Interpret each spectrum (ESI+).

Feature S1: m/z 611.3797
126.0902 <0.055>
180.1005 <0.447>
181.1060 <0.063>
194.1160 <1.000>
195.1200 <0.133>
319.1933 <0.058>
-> No confident match or formula. RT 5.7 min.

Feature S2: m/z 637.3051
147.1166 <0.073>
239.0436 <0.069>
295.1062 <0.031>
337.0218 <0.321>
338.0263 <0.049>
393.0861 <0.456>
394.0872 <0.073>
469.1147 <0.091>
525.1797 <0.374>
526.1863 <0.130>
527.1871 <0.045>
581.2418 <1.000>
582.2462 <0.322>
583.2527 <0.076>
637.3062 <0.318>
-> No confident match or formula. RT 8.1 min.

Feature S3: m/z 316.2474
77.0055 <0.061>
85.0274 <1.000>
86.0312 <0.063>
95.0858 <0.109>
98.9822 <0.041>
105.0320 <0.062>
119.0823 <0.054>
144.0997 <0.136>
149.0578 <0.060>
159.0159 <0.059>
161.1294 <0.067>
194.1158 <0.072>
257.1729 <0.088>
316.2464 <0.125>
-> Fragments are those of a acylcarnitine. Mass fits CAR 10:0, C17H33NO4, as [M+H]+. RT 4.9 min.
Annotated peaks: 316.2464: C17H34NO4+ (precursor); 257.1729: C14H25O4+ (C3H9N lost); 149.0578: C9H9O2+ (C8H25NO2 lost); 144.0997: C7H14NO2+ (C10H20O2 lost); 105.0320: C7H5O+; 85.0274: C4H5O2+

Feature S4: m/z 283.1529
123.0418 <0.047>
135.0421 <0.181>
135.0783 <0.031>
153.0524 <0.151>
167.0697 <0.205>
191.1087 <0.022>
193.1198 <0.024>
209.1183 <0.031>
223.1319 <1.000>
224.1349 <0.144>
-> C15H23O5+; most likely C15H22O5 as [M+H]+. No structure assigned. RT 6.1 min.
Annotated peaks: 223.1319: C13H19O3+ (C2H4O2 lost); 167.0697: C9H11O3+ (C6H12O2 lost); 153.0524: C8H9O3+ (C7H14O2 lost); 135.0421: C8H7O2+ (C7H16O3 lost)

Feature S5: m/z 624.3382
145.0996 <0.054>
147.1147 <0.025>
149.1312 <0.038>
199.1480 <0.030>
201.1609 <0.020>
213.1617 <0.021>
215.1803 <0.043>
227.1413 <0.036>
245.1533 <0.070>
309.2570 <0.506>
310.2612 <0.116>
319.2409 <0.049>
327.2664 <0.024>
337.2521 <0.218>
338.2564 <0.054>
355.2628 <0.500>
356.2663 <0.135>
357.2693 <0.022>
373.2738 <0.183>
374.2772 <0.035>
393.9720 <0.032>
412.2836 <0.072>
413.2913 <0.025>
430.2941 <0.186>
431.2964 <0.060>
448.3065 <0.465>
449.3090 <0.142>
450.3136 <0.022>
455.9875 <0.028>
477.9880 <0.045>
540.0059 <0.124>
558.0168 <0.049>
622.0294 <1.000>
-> Not annotated. RT 4.5 min.

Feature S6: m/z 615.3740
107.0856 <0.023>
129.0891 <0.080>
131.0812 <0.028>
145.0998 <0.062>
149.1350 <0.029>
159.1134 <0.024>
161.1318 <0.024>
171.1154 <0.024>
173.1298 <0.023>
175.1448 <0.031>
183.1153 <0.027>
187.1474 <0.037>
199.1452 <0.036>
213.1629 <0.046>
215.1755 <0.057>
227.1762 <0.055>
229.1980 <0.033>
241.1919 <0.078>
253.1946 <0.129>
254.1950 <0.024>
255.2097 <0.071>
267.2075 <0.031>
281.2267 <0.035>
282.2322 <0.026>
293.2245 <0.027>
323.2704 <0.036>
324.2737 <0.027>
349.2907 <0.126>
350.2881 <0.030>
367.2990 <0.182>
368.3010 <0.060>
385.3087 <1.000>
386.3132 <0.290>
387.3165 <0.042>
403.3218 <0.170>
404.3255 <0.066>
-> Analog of Cholic acid glucuronide (CC(CCC(=O)O)C1CCC2C3C(O)CC4CC(OC5OC(C(=O)O)C(O)C(O)C5O)CCC4(C)C3CC(O)C12C); mass difference +30.0470, +C2H6. Formula C32H54O11, [M+H]+. Treat the relationship as a lead only. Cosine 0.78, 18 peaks. RT 4.7 min.
Annotated peaks: 385.3087: C26H41O2+; 349.2907: C19H41O5+; 255.2097: C19H27+; 241.1919: C18H25+; 227.1762: C17H23+; 213.1629: C16H21+; 199.1452: C15H19+; 187.1474: C14H19+; 173.1298: C13H17+; 161.1318: C12H17+; 145.0998: C11H13+

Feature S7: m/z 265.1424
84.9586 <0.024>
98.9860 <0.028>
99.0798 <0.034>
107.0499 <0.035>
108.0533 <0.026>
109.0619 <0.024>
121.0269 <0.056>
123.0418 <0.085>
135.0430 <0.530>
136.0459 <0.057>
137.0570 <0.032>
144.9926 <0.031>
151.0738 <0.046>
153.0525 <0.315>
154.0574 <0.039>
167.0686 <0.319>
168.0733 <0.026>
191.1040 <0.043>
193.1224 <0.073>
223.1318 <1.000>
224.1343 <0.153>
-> Composition C15H21O4+; not identified further. RT 6.1 min.
Annotated peaks: 223.1318: C13H19O3+ (C2H2O lost); 191.1040: C12H15O2+ (C3H6O2 lost); 167.0686: C9H11O3+ (C6H10O lost); 153.0525: C8H9O3+ (C7H12O lost); 151.0738: C9H11O2+ (C6H10O2 lost); 135.0430: C8H7O2+ (C7H14O2 lost); 121.0269: C7H5O2+ (C8H16O2 lost)

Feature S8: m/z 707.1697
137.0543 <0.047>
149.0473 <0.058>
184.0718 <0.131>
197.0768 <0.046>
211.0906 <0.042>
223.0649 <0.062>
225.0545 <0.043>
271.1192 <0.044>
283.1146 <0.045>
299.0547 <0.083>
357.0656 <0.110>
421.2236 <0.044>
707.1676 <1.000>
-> Unknown. RT 9.3 min.

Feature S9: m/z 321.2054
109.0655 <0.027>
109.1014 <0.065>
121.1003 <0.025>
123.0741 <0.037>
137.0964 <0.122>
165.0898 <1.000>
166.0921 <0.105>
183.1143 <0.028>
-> Tentative composition C19H29O4+. This ion alone may not settle the call. RT 4.6 min.
Annotated peaks: 165.0898: C10H13O2+ (C9H16O2 lost)

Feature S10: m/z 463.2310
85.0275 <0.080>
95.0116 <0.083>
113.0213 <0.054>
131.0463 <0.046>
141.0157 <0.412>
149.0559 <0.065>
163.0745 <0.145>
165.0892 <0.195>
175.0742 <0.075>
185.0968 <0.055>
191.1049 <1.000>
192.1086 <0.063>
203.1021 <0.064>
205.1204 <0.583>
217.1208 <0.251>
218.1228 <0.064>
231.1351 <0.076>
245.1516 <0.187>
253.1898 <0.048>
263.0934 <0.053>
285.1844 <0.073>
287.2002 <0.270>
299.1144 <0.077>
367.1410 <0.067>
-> Composition C25H35O8+; not identified further. RT 5.4 min.
Annotated peaks: 245.1516: C16H21O2+; 231.1351: C15H19O2+; 217.1208: C14H17O2+; 205.1204: C13H17O2+; 191.1049: C12H15O2+; 175.0742: C11H11O2+; 165.0892: C10H13O2+; 163.0745: C10H11O2+; 113.0213: C5H5O3+; 95.0116: C5H3O2+; 85.0275: C4H5O2+

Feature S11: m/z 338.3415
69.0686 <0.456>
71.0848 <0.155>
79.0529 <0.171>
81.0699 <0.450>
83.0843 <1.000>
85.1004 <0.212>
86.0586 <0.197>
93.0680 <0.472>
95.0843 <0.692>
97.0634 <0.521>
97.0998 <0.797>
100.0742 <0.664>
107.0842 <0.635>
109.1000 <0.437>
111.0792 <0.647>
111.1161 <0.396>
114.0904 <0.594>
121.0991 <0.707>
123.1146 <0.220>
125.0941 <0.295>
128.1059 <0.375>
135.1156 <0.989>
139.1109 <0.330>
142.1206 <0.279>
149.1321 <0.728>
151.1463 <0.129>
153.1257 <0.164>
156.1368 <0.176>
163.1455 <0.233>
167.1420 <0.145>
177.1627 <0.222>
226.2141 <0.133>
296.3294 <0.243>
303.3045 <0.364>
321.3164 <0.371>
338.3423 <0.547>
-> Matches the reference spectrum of FA 22:1 amide: C22H43NO, ion [M+H]+. RT 9.2 min.
Annotated peaks: 338.3423: C22H44NO+ (precursor); 226.2141: C14H28NO+ (C8H16 lost); 177.1627: C13H21+ (C9H23NO lost); 167.1420: C11H19O+ (C11H25N lost); 156.1368: C9H18NO+ (C13H26 lost); 153.1257: C10H17O+ (C12H27N lost); 151.1463: C11H19+ (C11H25NO lost); 142.1206: C8H16NO+ (C14H28 lost); 139.1109: C9H15O+ (C13H29N lost); 135.1156: C10H15+; 128.1059: C7H14NO+; 125.0941: C8H13O+; 121.0991: C9H13+; 114.0904: C6H12NO+; 111.1161: C8H15+; 111.0792: C7H11O+; 109.1000: C8H13+; 107.0842: C8H11+; 100.0742: C5H10NO+; 97.0998: C7H13+; 97.0634: C6H9O+; 95.0843: C7H11+; 86.0586: C4H8NO+; 85.1004: C6H13+; 83.0843: C6H11+; 81.0699: C6H9+; 71.0848: C5H11+; 69.0686: C5H9+

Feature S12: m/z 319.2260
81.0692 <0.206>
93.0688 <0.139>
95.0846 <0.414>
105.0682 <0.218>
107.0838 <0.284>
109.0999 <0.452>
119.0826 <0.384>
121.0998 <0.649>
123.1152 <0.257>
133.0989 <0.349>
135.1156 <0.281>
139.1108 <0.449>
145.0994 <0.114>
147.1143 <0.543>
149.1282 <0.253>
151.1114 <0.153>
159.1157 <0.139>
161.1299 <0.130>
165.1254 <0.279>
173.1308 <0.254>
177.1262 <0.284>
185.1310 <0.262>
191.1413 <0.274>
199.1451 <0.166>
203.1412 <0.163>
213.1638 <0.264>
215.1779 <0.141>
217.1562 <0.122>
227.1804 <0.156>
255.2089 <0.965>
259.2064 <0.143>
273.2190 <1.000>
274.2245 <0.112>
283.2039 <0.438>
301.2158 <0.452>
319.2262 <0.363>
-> Composition C20H31O3+; not identified further. Likely class: Prenol lipids. RT 4.9 min.
Annotated peaks: 319.2262: C20H31O3+ (precursor); 283.2039: C20H27O+ (2 H2O lost); 273.2190: C19H29O+ (CH2O2 lost); 255.2089: C19H27+ (CH2O2 + H2O lost); 217.1562: C15H21O+ (C5H10O2 lost); 215.1779: C16H23+ (C4H8O3 lost); 203.1412: C14H19O+ (C6H12O2 lost); 191.1413: C13H19O+ (C7H12O2 lost); 185.1310: C14H17+ (C6H14O3 lost); 177.1262: C12H17O+ (C8H14O2 lost); 173.1308: C13H17+ (C7H14O3 lost); 165.1254: C11H17O+ (C9H14O2 lost); 159.1157: C12H15+ (C8H16O3 lost); 145.0994: C11H13+ (C9H18O3 lost); 139.1108: C9H15O+ (C11H16O2 lost); 135.1156: C10H15+ (C10H16O3 lost); 123.1152: C9H15+ (C11H16O3 lost); 121.0998: C9H13+ (C11H18O3 lost); 109.0999: C8H13+; 107.0838: C8H11+; 105.0682: C8H9+; 95.0846: C7H11+; 93.0688: C7H9+; 81.0692: C6H9+

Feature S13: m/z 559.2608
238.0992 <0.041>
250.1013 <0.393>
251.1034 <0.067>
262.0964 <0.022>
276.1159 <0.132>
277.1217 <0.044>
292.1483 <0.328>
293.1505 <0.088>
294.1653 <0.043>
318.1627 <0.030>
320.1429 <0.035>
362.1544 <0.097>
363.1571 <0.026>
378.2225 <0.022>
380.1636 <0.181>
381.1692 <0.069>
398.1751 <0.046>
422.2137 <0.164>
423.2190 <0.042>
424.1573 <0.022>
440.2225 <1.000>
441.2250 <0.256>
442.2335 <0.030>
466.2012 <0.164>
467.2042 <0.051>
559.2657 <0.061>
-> C33H36FN2O5+; most likely C33H35FN2O5 as [M+H]+. No structure assigned. RT 5.8 min.
Annotated peaks: 380.1636: C23H23FNO3+ (C10H13NO2 lost); 292.1483: C20H19FN+; 276.1159: C19H15FN+; 250.1013: C17H13FN+; 238.0992: C16H13FN+

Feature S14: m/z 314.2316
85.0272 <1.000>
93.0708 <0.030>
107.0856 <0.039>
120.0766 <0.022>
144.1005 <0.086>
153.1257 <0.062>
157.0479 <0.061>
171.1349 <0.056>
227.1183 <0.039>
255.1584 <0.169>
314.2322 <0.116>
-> CAR 10:1, C17H31NO4, [M+H]+; acylcarnitine by its class-specific fragments. Double-bond position and branching are not determined. RT 4.5 min.
Annotated peaks: 314.2322: C17H32NO4+ (precursor); 157.0479: C7H9O4+ (C10H23N lost); 153.1257: C10H17O+ (C7H15NO3 lost); 144.1005: C7H14NO2+ (C10H18O2 lost); 85.0272: C4H5O2+

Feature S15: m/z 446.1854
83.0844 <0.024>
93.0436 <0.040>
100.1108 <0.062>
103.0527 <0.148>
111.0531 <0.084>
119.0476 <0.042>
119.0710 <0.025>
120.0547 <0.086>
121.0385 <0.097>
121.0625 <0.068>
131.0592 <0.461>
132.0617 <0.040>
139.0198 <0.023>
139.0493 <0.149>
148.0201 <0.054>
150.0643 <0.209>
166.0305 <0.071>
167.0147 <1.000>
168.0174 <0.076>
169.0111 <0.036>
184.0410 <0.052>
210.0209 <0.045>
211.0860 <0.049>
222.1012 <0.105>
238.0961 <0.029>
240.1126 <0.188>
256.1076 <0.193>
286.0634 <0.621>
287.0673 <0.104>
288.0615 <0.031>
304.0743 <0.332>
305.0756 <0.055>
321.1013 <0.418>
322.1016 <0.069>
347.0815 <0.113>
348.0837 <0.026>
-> C21H28N5O4S+; most likely C21H27N5O4S as [M+H]+. No structure assigned. Likely class: Benzene and substituted derivatives. RT 4.9 min.
Annotated peaks: 321.1013: C19H17N2OS+ (C2H11N3O3 lost); 304.0743: C16H16O4S+•; 210.0209: C9H8NO3S+; 184.0410: C8H10NO2S+; 167.0147: C8H7O2S+; 166.0305: C8H8NOS+; 150.0643: C7H8N3O+; 148.0201: C8H6NS+; 139.0493: C6H7N2O2+; 131.0592: C8H7N2+; 121.0385: C6H5N2O+; 120.0547: C6H6N3+; 119.0476: C8H7O+; 103.0527: C8H7+; 100.1108: C6H14N+; 93.0436: C5H5N2+

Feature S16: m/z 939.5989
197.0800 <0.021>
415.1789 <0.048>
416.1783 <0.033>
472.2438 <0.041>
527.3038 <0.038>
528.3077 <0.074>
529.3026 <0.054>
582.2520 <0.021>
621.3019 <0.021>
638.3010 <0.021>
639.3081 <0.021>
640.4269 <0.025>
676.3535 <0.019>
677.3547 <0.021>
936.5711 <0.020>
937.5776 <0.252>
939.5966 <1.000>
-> Not annotated. RT 9.4 min.

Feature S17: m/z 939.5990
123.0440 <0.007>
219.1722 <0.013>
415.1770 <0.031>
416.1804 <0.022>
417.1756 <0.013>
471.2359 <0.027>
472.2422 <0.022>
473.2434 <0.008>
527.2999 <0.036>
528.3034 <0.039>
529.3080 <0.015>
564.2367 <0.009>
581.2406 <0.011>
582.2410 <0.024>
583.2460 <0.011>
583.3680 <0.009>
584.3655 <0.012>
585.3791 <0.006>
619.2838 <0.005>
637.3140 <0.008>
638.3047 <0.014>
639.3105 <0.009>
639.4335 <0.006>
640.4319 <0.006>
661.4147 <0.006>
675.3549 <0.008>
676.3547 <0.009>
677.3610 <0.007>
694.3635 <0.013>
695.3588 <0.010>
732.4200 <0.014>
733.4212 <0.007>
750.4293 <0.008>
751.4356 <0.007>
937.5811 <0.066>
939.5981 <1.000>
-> Not annotated. RT 9.4 min.

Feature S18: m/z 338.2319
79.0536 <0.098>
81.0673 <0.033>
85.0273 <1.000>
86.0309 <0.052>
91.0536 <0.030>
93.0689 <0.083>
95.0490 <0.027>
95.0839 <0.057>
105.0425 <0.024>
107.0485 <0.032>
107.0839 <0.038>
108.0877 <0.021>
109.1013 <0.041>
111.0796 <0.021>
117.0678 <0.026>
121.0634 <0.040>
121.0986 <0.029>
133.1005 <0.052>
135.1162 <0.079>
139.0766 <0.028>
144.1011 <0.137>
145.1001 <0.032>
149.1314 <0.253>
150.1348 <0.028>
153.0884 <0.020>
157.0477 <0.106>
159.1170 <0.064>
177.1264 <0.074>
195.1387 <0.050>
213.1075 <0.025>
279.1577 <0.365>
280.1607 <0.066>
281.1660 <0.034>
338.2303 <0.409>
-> [M+H]+ of CAR 12:3, C19H31NO4 (rule-based lipid annotation). RT 4.5 min.
Annotated peaks: 338.2303: C19H32NO4+ (precursor); 279.1577: C16H23O4+ (C3H9N lost); 177.1264: C12H17O+ (C7H15NO3 lost); 157.0477: C7H9O4+ (C12H23N lost); 149.1314: C11H17+ (C8H15NO4 lost); 144.1011: C7H14NO2+ (C12H18O2 lost); 135.1162: C10H15+; 133.1005: C10H13+; 121.0634: C8H9O+; 95.0839: C7H11+; 93.0689: C7H9+; 85.0273: C4H5O2+; 79.0536: C6H7+

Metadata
Source: Homo sapiens
Acquired on: maXis
Run details: material: urine; treatment: shipping simulation
Dataset: Urine Storage Study 5.16.22
MassIVE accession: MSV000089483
